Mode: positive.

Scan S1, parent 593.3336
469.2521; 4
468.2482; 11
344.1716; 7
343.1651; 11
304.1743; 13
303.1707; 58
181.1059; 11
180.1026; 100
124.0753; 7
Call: Ion C33H45N4O6+, likely [M+H]+ of C33H44N4O6; structure open. Class: Tetrapyrroles and derivatives. (p = 0.99). It comes off at 341 s.
Candidates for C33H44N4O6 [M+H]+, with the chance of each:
0.47 Urobilinogen, CCC1=C(C)C(Cc2[nH]c(Cc3[nH]c(CC4NC(=O)C(C)=C4CC)c(C)c3CCC(=O)O)c(CCC(=O)O)c2C)NC1=O
0.14 CCC1=C(C)C(Cc2[nH]c(Cc3[nH]c(CC4NC(=O)C(CC)=C4C)c(C)c3CCC(=O)O)c(CCC(=O)O)c2C)NC1=O
0.39 something else
Peak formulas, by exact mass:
124.0753 C7H10NO+
180.1026 C10H14NO2+
303.1707 C17H23N2O3+
343.1651 C19H23N2O4+
468.2482 C26H34N3O5+

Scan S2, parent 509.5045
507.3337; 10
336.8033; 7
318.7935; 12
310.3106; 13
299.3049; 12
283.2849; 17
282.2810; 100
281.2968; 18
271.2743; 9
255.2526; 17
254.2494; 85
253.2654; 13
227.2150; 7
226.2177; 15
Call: Ion C32H65N2O2+, likely [M+H]+ of C32H64N2O2; structure open. Class: Fatty Acyls. (p = 0.93). It comes off at 649 s.
Candidates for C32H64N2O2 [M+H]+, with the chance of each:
0.50 N-[2-(tetradecanoylamino)ethyl]hexadecanamide, CCCCCCCCCCCCCCCC(=O)NCCNC(=O)CCCCCCCCCCCCC
0.50 something else
Peak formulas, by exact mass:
226.2177 C14H28NO+
253.2654 C16H33N2+
254.2494 C16H32NO+
271.2743 C16H35N2O+
281.2968 C18H37N2+
282.2810 C18H36NO+
299.3049 C18H39N2O+
310.3106 C20H40NO+

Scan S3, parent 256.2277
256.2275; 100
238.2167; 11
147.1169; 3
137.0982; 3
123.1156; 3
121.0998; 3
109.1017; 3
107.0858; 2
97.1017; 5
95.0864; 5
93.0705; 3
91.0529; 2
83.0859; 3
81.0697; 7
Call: The ion is C15H30NO2+. (p = 0.99). It comes off at 244 s.
Peak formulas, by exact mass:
81.0697 C6H9+
83.0859 C6H11+
93.0705 C7H9+
95.0864 C7H11+
97.1017 C7H13+
107.0858 C8H11+
109.1017 C8H13+
238.2167 C15H28NO+ loss of H2O
256.2275 C15H30NO2+ (precursor)

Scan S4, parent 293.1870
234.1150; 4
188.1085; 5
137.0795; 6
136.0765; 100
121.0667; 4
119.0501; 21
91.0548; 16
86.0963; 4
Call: The ion is C16H25N2O3+. Class: Carboxylic acids and derivatives. (p = 0.99). It comes off at 191 s.
Peak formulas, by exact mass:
86.0963 C5H12N+
91.0548 C7H7+
119.0501 C8H7O+
136.0765 C8H10NO+
188.1085 C12H14NO+

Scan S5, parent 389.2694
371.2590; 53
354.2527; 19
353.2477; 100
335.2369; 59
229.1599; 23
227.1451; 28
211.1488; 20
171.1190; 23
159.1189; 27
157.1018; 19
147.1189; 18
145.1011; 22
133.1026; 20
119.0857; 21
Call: Level 2: 3alpha,6beta,7beta,12alpha-Tetrahydroxy-5beta-cholan-24-oic Acid | C24H40O6 | [M+H-2H2O]+ | CC(CCC(=O)O)C1CCC2C3C(O)C(O)C4CC(O)CCC4(C)C3CC(O)C12C. Compound class: Steroids and steroid derivatives. It comes off at 298 s.
Peak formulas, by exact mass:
119.0857 C9H11+
133.1026 C10H13+
145.1011 C11H13+
157.1018 C12H13+
211.1488 C16H19+
227.1451 C16H19O+
229.1599 C16H21O+
335.2369 C24H31O+ loss of 3 H2O
353.2477 C24H33O2+ loss of 2 H2O
371.2590 C24H35O3+ loss of H2O

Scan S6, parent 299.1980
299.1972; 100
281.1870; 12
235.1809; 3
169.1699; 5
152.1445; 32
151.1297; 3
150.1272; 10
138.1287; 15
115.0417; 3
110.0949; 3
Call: Ion C15H27N2O4+, likely [M+H]+ of C15H26N2O4; structure open. Class: Quinolizidines. (p = 0.96). It comes off at 87 s.
Candidates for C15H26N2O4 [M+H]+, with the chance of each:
0.16 O=C(O)CCC(O)C(=O)NCC1CCCN2CCCCC12 (in silico)
0.03 O=C(CC(O)CO)C(=O)NCC1CCCN2CCCCC12 (in silico)
0.81 something else
Peak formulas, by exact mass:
138.1287 C9H16N+
150.1272 C10H16N+
152.1445 C10H18N+
169.1699 C10H21N2+
235.1809 C14H23N2O+ loss of CH2O2 + H2O
281.1870 C15H25N2O3+ loss of H2O
299.1972 C15H27N2O4+ (precursor)

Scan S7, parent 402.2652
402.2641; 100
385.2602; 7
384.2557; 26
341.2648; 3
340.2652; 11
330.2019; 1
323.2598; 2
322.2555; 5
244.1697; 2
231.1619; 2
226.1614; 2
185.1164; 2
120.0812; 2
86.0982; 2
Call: Ion C24H36NO4+, likely [M+H]+ of C24H35NO4; structure open. (p = 0.86). It comes off at 233 s.
Peak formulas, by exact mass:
120.0812 C8H10N+
244.1697 C16H22NO+
322.2555 C23H32N+ loss of CH4O4
340.2652 C23H34NO+ loss of CH2O3
384.2557 C24H34NO3+ loss of H2O
402.2641 C24H36NO4+ (precursor)

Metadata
Species: Acinonyx jubatus
Acquired on: maXis
Health: healthy
Time: Pre-transition
Treatment: diet change to new meat diet
Material: feces
Method: C18 positive ESI maXis
Study: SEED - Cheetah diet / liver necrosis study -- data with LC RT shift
